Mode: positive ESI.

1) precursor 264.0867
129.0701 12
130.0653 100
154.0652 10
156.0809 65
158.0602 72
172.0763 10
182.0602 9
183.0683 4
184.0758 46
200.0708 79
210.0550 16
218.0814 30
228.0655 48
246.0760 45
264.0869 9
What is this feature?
Level 4: C13H13NO5 | [M+H]+. CE 27.5.
Assigned peaks: 129.0701 C10H9+; 130.0653 C9H8N+; 154.0652 C11H8N+; 156.0809 C11H10N+; 158.0602 C10H8NO+; 172.0763 C11H10NO+; 182.0602 C12H8NO+; 184.0758 C12H10NO+; 200.0708 C12H10NO2+; 210.0550 C13H8NO2+; 218.0814 C12H12NO3+; 228.0655 C13H10NO3+; 246.0760 C13H12NO4+; 264.0869 precursor

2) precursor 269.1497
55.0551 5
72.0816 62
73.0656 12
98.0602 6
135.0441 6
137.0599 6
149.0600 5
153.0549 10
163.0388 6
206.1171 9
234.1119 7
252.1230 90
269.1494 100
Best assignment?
Likely formula C13H20N2O4 ([M+H]+, ion C13H21N2O4+). Estimated probability 0.96. CE 27.5.
Structure candidates for C13H20N2O4 [M+H]+, most likely first: 0.13 NCCCCNC(=O)C(O)Cc1ccc(O)c(O)c1 (in silico); 0.87 something else
Assigned peaks: 55.0551 C4H7+; 72.0816 C4H10N+; 73.0656 C4H9O+; 98.0602 C5H8NO+; 135.0441 C8H7O2+; 137.0599 C8H9O2+; 149.0600 C9H9O2+; 153.0549 C8H9O3+; 206.1171 C12H16NO2+; 234.1119 C13H16NO3+; 252.1230 C13H18NO4+; 269.1494 precursor

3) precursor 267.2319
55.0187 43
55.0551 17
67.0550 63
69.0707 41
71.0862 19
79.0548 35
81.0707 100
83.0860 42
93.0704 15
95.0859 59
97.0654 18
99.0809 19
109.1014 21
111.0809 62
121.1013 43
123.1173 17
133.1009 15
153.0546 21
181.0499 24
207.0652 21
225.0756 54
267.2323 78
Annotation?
The ion is C17H31O2+. Estimated probability 1.00. CE 27.5.
Assigned peaks: 55.0187 C3H3O+; 55.0551 C4H7+; 67.0550 C5H7+; 69.0707 C5H9+; 71.0862 C5H11+; 79.0548 C6H7+; 81.0707 C6H9+; 83.0860 C6H11+; 93.0704 C7H9+; 95.0859 C7H11+; 97.0654 C6H9O+; 99.0809 C6H11O+; 109.1014 C8H13+; 111.0809 C7H11O+; 121.1013 C9H13+; 123.1173 C9H15+; 133.1009 C10H13+; 267.2323 precursor

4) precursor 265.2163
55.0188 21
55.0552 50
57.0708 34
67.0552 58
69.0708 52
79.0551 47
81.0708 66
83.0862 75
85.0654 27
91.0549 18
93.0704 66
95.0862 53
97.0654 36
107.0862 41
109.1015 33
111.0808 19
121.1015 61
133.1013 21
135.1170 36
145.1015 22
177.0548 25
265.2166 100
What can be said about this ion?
The ion is C17H29O2+. Estimated probability 1.00. CE 27.5.
Assigned peaks: 55.0188 C3H3O+; 55.0552 C4H7+; 57.0708 C4H9+; 67.0552 C5H7+; 69.0708 C5H9+; 79.0551 C6H7+; 81.0708 C6H9+; 83.0862 C6H11+; 85.0654 C5H9O+; 91.0549 C7H7+; 93.0704 C7H9+; 95.0862 C7H11+; 97.0654 C6H9O+; 107.0862 C8H11+; 109.1015 C8H13+; 111.0808 C7H11O+; 121.1015 C9H13+; 133.1013 C10H13+; 135.1170 C10H15+; 145.1015 C11H13+; 265.2166 precursor

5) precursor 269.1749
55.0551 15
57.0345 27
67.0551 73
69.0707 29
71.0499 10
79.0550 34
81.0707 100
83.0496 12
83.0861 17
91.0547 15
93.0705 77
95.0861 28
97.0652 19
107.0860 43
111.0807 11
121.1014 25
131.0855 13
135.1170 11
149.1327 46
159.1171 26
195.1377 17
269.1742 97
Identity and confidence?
The ion is C15H25O4+. Estimated probability 1.00. CE 27.5.
Assigned peaks: 55.0551 C4H7+; 57.0345 C3H5O+; 67.0551 C5H7+; 69.0707 C5H9+; 71.0499 C4H7O+; 79.0550 C6H7+; 81.0707 C6H9+; 83.0496 C5H7O+; 83.0861 C6H11+; 91.0547 C7H7+; 93.0705 C7H9+; 95.0861 C7H11+; 97.0652 C6H9O+; 107.0860 C8H11+; 111.0807 C7H11O+; 121.1014 C9H13+; 131.0855 C10H11+; 135.1170 C10H15+; 149.1327 C11H17+; 159.1171 C12H15+; 195.1377 C12H19O2+; 269.1742 precursor

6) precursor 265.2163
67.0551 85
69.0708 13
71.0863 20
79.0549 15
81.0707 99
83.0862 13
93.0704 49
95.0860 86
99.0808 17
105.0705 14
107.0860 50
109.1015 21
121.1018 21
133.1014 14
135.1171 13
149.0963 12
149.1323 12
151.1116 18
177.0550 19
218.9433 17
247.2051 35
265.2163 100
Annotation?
The ion is C17H29O2+. Estimated probability 1.00. CE 27.5.
Assigned peaks: 67.0551 C5H7+; 69.0708 C5H9+; 71.0863 C5H11+; 79.0549 C6H7+; 81.0707 C6H9+; 83.0862 C6H11+; 93.0704 C7H9+; 95.0860 C7H11+; 99.0808 C6H11O+; 105.0705 C8H9+; 107.0860 C8H11+; 109.1015 C8H13+; 121.1018 C9H13+; 133.1014 C10H13+; 135.1171 C10H15+; 149.0963 C10H13O+; 149.1323 C11H17+; 151.1116 C10H15O+; 265.2163 precursor

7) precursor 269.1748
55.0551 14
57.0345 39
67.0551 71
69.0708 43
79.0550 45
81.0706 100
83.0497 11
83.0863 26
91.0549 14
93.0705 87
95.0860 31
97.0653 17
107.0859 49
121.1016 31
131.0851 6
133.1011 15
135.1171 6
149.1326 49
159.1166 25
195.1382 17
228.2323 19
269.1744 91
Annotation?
The ion is C15H25O4+. Estimated probability 1.00. CE 27.5.
Assigned peaks: 55.0551 C4H7+; 57.0345 C3H5O+; 67.0551 C5H7+; 69.0708 C5H9+; 79.0550 C6H7+; 81.0706 C6H9+; 83.0497 C5H7O+; 83.0863 C6H11+; 91.0549 C7H7+; 93.0705 C7H9+; 95.0860 C7H11+; 97.0653 C6H9O+; 107.0859 C8H11+; 121.1016 C9H13+; 131.0851 C10H11+; 133.1011 C10H13+; 135.1171 C10H15+; 149.1326 C11H17+; 159.1166 C12H15+; 195.1382 C12H19O2+; 269.1744 precursor

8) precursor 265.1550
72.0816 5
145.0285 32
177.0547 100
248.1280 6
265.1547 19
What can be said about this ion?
[M+H]+ of Feruloylputrescine (C14H20N2O3); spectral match. COc1cc(C=CC(=O)NCCCCN)ccc1O. CE 27.5.
Assigned peaks: 72.0816 C4H10N+ (*CCCCN); 145.0285 C9H5O2+; 177.0547 C10H9O3+ feruloyl acylium; 248.1280 C14H18NO3+; 265.1547 precursor

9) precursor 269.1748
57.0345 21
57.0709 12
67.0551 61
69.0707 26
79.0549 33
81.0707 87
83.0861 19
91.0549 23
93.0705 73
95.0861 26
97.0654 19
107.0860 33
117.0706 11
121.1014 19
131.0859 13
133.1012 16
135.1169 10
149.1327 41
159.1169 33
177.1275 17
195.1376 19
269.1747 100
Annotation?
The ion is C15H25O4+. Estimated probability 1.00. CE 27.5.
Assigned peaks: 57.0345 C3H5O+; 57.0709 C4H9+; 67.0551 C5H7+; 69.0707 C5H9+; 79.0549 C6H7+; 81.0707 C6H9+; 83.0861 C6H11+; 91.0549 C7H7+; 93.0705 C7H9+; 95.0861 C7H11+; 97.0654 C6H9O+; 107.0860 C8H11+; 117.0706 C9H9+; 121.1014 C9H13+; 131.0859 C10H11+; 133.1012 C10H13+; 135.1169 C10H15+; 149.1327 C11H17+; 159.1169 C12H15+; 177.1275 C12H17O+; 195.1376 C12H19O2+; 269.1747 precursor

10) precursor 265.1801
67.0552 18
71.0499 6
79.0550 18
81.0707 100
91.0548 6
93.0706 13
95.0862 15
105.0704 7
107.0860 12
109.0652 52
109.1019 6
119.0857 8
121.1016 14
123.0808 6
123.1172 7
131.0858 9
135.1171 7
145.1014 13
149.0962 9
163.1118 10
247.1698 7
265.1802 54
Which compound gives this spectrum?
The ion is C16H25O3+. Estimated probability 1.00. CE 27.5.
Assigned peaks: 67.0552 C5H7+; 71.0499 C4H7O+; 79.0550 C6H7+; 81.0707 C6H9+; 91.0548 C7H7+; 93.0706 C7H9+; 95.0862 C7H11+; 105.0704 C8H9+; 107.0860 C8H11+; 109.0652 C7H9O+; 109.1019 C8H13+; 119.0857 C9H11+; 121.1016 C9H13+; 123.0808 C8H11O+; 123.1172 C9H15+; 131.0858 C10H11+; 135.1171 C10H15+; 145.1014 C11H13+; 149.0962 C10H13O+; 163.1118 C11H15O+; 247.1698 C16H23O2+; 265.1802 precursor

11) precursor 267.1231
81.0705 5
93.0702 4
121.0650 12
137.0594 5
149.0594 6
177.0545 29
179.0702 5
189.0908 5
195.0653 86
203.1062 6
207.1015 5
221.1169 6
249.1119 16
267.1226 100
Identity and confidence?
The ion is C14H19O5+. Estimated probability 1.00. CE 27.5.
Assigned peaks: 81.0705 C6H9+; 93.0702 C7H9+; 121.0650 C8H9O+; 137.0594 C8H9O2+; 149.0594 C9H9O2+; 177.0545 C10H9O3+; 179.0702 C10H11O3+; 189.0908 C12H13O2+; 195.0653 C10H11O4+; 203.1062 C13H15O2+; 207.1015 C12H15O3+; 221.1169 C13H17O3+; 249.1119 C14H17O4+; 267.1226 precursor

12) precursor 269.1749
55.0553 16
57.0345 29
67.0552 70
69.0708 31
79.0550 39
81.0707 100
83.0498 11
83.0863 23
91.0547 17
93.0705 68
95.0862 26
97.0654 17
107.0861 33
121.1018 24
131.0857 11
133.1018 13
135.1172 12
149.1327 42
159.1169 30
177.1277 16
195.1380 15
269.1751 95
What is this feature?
The ion is C15H25O4+. Estimated probability 1.00. CE 27.5.
Assigned peaks: 55.0553 C4H7+; 57.0345 C3H5O+; 67.0552 C5H7+; 69.0708 C5H9+; 79.0550 C6H7+; 81.0707 C6H9+; 83.0498 C5H7O+; 83.0863 C6H11+; 91.0547 C7H7+; 93.0705 C7H9+; 95.0862 C7H11+; 97.0654 C6H9O+; 107.0861 C8H11+; 121.1018 C9H13+; 131.0857 C10H11+; 133.1018 C10H13+; 135.1172 C10H15+; 149.1327 C11H17+; 159.1169 C12H15+; 177.1277 C12H17O+; 195.1380 C12H19O2+; 269.1751 precursor

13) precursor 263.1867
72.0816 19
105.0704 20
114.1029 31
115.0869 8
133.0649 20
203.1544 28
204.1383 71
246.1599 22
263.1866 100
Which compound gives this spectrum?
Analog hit: C3:0 Agmatine | CCC(=O)NCCCCN=C(N)N | [M+H]+ | delta +76.0313 | +C6H4. So [M+H]+ of C14H22N4O. The formula is firmer than the structure. CE 27.5.
Assigned peaks: 72.0816 C4H10N+; 114.1029 C5H12N3+; 115.0869 C5H11N2O+; 203.1544 C13H19N2+; 204.1383 C13H18NO+; 246.1599 C14H20N3O+; 263.1866 precursor

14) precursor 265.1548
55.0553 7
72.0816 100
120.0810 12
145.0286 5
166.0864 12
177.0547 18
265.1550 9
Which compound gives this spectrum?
C14H20N2O3, seen as [M+H]+; assigned to Feruloylputrescine, COc1cc(C=CC(=O)NCCCCN)ccc1O. Estimated probability 0.92. CE 27.5.
Structure candidates for C14H20N2O3 [M+H]+, most likely first: 0.92 Feruloylputrescine, COc1cc(C=CC(=O)NCCCCN)ccc1O; 0.08 something else
Assigned peaks: 55.0553 C4H7+; 72.0816 C4H10N+ (*CCCCN); 120.0810 C8H10N+; 145.0286 C9H5O2+; 166.0864 C9H12NO2+; 177.0547 C10H9O3+ feruloyl acylium; 265.1550 precursor

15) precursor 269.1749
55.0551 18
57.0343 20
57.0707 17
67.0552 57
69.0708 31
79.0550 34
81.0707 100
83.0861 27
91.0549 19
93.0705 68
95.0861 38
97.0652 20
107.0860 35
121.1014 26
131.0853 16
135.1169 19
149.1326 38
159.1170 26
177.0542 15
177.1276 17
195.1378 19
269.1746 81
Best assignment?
The ion is C15H25O4+. Estimated probability 1.00. CE 27.5.
Assigned peaks: 55.0551 C4H7+; 57.0343 C3H5O+; 57.0707 C4H9+; 67.0552 C5H7+; 69.0708 C5H9+; 79.0550 C6H7+; 81.0707 C6H9+; 83.0861 C6H11+; 91.0549 C7H7+; 93.0705 C7H9+; 95.0861 C7H11+; 97.0652 C6H9O+; 107.0860 C8H11+; 121.1014 C9H13+; 131.0853 C10H11+; 135.1169 C10H15+; 149.1326 C11H17+; 159.1170 C12H15+; 177.1276 C12H17O+; 195.1378 C12H19O2+; 269.1746 precursor

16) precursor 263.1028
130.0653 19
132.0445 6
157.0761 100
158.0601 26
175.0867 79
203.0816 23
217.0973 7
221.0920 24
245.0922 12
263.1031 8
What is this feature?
Likely formula C13H14N2O4 ([M+H]+, ion C13H15N2O4+). Estimated probability 0.99. CE 27.5.
Structure candidates for C13H14N2O4 [M+H]+, most likely first: 0.40 CC(=O)N1C(C(=O)O)CC2(O)c3ccccc3NC12; 0.16 2-acetamido-3-(2-oxo-1,3-dihydroindol-3-yl)propanoic acid, CC(=O)NC(CC1C(=O)Nc2ccccc21)C(=O)O; 0.44 something else
Assigned peaks: 130.0653 C9H8N+; 132.0445 C8H6NO+; 157.0761 C10H9N2+; 158.0601 C10H8NO+; 175.0867 C10H11N2O+; 203.0816 C11H11N2O2+; 217.0973 C12H13N2O2+; 221.0920 C11H13N2O3+; 245.0922 C13H13N2O3+; 263.1031 precursor

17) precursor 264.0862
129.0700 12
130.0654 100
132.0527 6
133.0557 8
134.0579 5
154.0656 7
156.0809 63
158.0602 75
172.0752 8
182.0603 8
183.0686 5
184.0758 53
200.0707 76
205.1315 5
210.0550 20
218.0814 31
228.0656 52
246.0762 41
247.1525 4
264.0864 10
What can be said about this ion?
Level 4: C13H13NO5 | [M+H]+. CE 27.5.
Assigned peaks: 129.0700 C10H9+; 130.0654 C9H8N+; 154.0656 C11H8N+; 156.0809 C11H10N+; 158.0602 C10H8NO+; 172.0752 C11H10NO+; 182.0603 C12H8NO+; 184.0758 C12H10NO+; 200.0707 C12H10NO2+; 210.0550 C13H8NO2+; 218.0814 C12H12NO3+; 228.0656 C13H10NO3+; 246.0762 C13H12NO4+; 264.0864 precursor

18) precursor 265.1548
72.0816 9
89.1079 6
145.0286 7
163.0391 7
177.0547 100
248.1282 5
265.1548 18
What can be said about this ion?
C14H20N2O3, seen as [M+H]+. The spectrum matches Feruloylputrescine, COc1cc(C=CC(=O)NCCCCN)ccc1O (MSI level 2). CE 27.5.
Assigned peaks: 72.0816 C4H10N+ (*CCCCN); 89.1079 C4H13N2+ (*NCCCCN); 145.0286 C9H5O2+; 177.0547 C10H9O3+ feruloyl acylium; 248.1282 C14H18NO3+; 265.1548 precursor

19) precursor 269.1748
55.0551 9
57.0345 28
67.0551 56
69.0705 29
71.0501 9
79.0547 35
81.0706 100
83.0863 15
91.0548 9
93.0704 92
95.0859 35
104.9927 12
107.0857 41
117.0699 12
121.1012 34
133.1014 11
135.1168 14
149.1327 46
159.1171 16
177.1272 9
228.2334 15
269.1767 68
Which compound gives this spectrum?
The ion is C15H25O4+. Estimated probability 1.00. CE 27.5.
Assigned peaks: 55.0551 C4H7+; 57.0345 C3H5O+; 67.0551 C5H7+; 69.0705 C5H9+; 71.0501 C4H7O+; 79.0547 C6H7+; 81.0706 C6H9+; 83.0863 C6H11+; 91.0548 C7H7+; 93.0704 C7H9+; 95.0859 C7H11+; 107.0857 C8H11+; 117.0699 C9H9+; 121.1012 C9H13+; 133.1014 C10H13+; 135.1168 C10H15+; 149.1327 C11H17+; 159.1171 C12H15+; 177.1272 C12H17O+; 269.1767 precursor

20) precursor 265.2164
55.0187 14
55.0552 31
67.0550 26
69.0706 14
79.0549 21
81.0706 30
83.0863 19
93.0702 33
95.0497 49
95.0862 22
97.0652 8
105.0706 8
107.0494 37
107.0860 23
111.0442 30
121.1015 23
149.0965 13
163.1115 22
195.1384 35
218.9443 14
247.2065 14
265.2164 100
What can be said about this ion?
The ion is C17H29O2+. Estimated probability 0.98. CE 27.5.
Assigned peaks: 55.0187 C3H3O+; 55.0552 C4H7+; 67.0550 C5H7+; 69.0706 C5H9+; 79.0549 C6H7+; 81.0706 C6H9+; 83.0863 C6H11+; 93.0702 C7H9+; 95.0497 C6H7O+; 95.0862 C7H11+; 97.0652 C6H9O+; 105.0706 C8H9+; 107.0494 C7H7O+; 107.0860 C8H11+; 111.0442 C6H7O2+; 121.1015 C9H13+; 149.0965 C10H13O+; 163.1115 C11H15O+; 195.1384 C12H19O2+; 247.2065 C17H27O+; 265.2164 precursor

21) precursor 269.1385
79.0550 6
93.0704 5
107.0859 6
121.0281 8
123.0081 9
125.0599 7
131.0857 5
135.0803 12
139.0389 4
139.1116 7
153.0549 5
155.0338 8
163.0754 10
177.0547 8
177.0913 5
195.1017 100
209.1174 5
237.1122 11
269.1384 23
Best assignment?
Likely formula C14H20O5 ([M+H]+, ion C14H21O5+). Estimated probability 0.95. CE 27.5.
Assigned peaks: 79.0550 C6H7+; 93.0704 C7H9+; 107.0859 C8H11+; 121.0281 C7H5O2+; 125.0599 C7H9O2+; 131.0857 C10H11+; 135.0803 C9H11O+; 139.0389 C7H7O3+; 139.1116 C9H15O+; 153.0549 C8H9O3+; 155.0338 C7H7O4+; 163.0754 C10H11O2+; 177.0913 C11H13O2+; 195.1017 C11H15O3+; 209.1174 C12H17O3+; 237.1122 C13H17O4+; 269.1384 precursor

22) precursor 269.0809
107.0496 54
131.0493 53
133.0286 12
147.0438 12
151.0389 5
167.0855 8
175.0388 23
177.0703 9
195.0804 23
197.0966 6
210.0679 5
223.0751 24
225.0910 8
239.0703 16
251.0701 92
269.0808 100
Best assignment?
The ion is C16H13O4+. Estimated probability 0.99. CE 27.5.
Assigned peaks: 107.0496 C7H7O+; 131.0493 C9H7O+; 133.0286 C8H5O2+; 147.0438 C9H7O2+; 151.0389 C8H7O3+; 167.0855 C13H11+; 175.0388 C10H7O3+; 177.0703 C14H9+; 195.0804 C14H11O+; 197.0966 C14H13O+; 223.0751 C15H11O2+; 225.0910 C15H13O2+; 239.0703 C15H11O3+; 251.0701 C16H11O3+; 269.0808 precursor

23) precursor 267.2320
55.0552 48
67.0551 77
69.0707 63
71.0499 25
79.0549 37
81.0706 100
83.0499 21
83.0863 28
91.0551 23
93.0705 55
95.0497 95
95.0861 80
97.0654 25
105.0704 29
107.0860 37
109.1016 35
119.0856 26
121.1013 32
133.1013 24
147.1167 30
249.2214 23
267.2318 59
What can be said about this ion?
The ion is C17H31O2+. Estimated probability 1.00. CE 27.5.
Assigned peaks: 55.0552 C4H7+; 67.0551 C5H7+; 69.0707 C5H9+; 71.0499 C4H7O+; 79.0549 C6H7+; 81.0706 C6H9+; 83.0499 C5H7O+; 83.0863 C6H11+; 91.0551 C7H7+; 93.0705 C7H9+; 95.0497 C6H7O+; 95.0861 C7H11+; 97.0654 C6H9O+; 105.0704 C8H9+; 107.0860 C8H11+; 109.1016 C8H13+; 119.0856 C9H11+; 121.1013 C9H13+; 133.1013 C10H13+; 249.2214 C17H29O+; 267.2318 precursor

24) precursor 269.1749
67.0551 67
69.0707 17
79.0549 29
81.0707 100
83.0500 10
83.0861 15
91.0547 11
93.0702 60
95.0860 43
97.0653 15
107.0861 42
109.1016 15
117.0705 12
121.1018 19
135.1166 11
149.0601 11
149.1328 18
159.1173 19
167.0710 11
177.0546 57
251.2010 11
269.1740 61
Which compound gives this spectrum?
The ion is C15H25O4+. Estimated probability 1.00. CE 27.5.
Assigned peaks: 67.0551 C5H7+; 69.0707 C5H9+; 79.0549 C6H7+; 81.0707 C6H9+; 83.0500 C5H7O+; 83.0861 C6H11+; 91.0547 C7H7+; 93.0702 C7H9+; 95.0860 C7H11+; 97.0653 C6H9O+; 107.0861 C8H11+; 109.1016 C8H13+; 117.0705 C9H9+; 121.1018 C9H13+; 135.1166 C10H15+; 149.1328 C11H17+; 159.1173 C12H15+; 167.0710 C9H11O3+; 269.1740 precursor

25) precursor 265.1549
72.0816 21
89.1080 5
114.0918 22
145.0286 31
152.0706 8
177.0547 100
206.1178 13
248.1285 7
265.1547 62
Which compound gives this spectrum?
Tentative: Feruloylputrescine (C14H20N2O3, [M+H]+), O(C)c1cc(C=CC(=O)NCCCCN)ccc1O, or a close isomer. CE 27.5.
Assigned peaks: 72.0816 C4H10N+; 89.1080 C4H13N2+; 145.0286 C9H5O2+; 177.0547 C10H9O3+; 248.1285 C14H18NO3+; 265.1547 precursor

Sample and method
Species named by the depositors: Selaginella moellendorffii
Instrument: Q Exactive
Study: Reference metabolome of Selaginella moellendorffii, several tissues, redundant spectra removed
